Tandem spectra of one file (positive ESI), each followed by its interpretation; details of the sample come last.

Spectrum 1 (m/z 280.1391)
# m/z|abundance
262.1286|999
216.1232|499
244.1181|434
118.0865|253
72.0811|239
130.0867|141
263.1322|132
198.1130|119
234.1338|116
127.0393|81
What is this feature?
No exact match. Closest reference: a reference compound, CC(C)(C)C(N)C(=O)OCC(=O)C(O)C(O)C(O)CO ([M+H]+ 294.1547), shifted by -14.0157 (-CH2). So [M+H]+ of C11H21NO7. The link is tentative. It comes off at 0.3 min.
Fragment ions: 262.1286: C11H20NO6+ loss of H2O; 244.1181: C11H18NO5+ loss of 2 H2O; 234.1338: C10H20NO5+ loss of CH2O2; 216.1232: C10H18NO4+ loss of CH2O2 + H2O; 198.1130: C10H16NO3+ loss of CH6O4; 130.0867: C6H12NO2+; 118.0865: C5H12NO2+; 72.0811: C4H10N+

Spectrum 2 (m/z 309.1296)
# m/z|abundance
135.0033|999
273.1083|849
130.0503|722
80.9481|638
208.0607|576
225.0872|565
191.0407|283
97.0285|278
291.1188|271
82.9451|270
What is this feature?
Ion C11H21N2O8+, likely [M+H]+ of C11H20N2O8; structure open. Estimated probability 0.96. It comes off at 0.3 min.
Possible structures for C11H20N2O8 [M+H]+ (probability): NC(=O)CCC(NCC(=O)C(O)C(O)C(O)CO)C(=O)O: 0.23; none of these: 0.77
Fragment ions: 291.1188: C11H19N2O7+ loss of H2O; 273.1083: C11H17N2O6+ loss of 2 H2O; 225.0872: C10H13N2O4+ loss of CH8O4; 208.0607: C10H10NO4+; 135.0033: C2H3N2O5+; 130.0503: C5H8NO3+; 97.0285: C5H5O2+

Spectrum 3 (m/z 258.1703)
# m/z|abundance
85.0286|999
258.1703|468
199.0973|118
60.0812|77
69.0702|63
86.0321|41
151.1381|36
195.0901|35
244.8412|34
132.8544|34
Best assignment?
Lipid: CAR 6:1 (C13H23NO4, [M+H]+). It comes off at 2.0 min.
Fragment ions: 258.1703: C13H24NO4+ precursor; 199.0973: C10H15O4+ loss of C3H9N; 85.0286: C4H5O2+; 69.0702: C5H9+; 60.0812: C3H10N+

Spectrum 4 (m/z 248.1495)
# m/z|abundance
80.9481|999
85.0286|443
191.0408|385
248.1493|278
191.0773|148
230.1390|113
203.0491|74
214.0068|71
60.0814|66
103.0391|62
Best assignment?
acylcarnitine; CAR 4:0;O; C11H21NO5; [M+H]+. It comes off at 0.3 min.
Fragment ions: 248.1493: C11H22NO5+ precursor; 230.1390: C11H20NO4+ loss of H2O; 103.0391: C4H7O3+; 85.0286: C4H5O2+; 60.0814: C3H10N+

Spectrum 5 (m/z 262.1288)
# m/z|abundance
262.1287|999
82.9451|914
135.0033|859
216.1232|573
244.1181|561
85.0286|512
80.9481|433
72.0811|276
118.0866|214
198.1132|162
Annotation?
acylcarnitine; CAR 4:1;O2; C11H19NO6; [M+H]+. Only the carbons, unsaturation and extra oxygens of the chain are known. Possibly an in-source product of scan 1. It comes off at 0.3 min.
Fragment ions: 262.1287: C11H20NO6+ precursor; 244.1181: C11H18NO5+ loss of H2O; 216.1232: C10H18NO4+ loss of CH2O2; 198.1132: C10H16NO3+ loss of CH2O2 + H2O; 118.0866: C5H12NO2+; 85.0286: C4H5O2+; 72.0811: C4H10N+

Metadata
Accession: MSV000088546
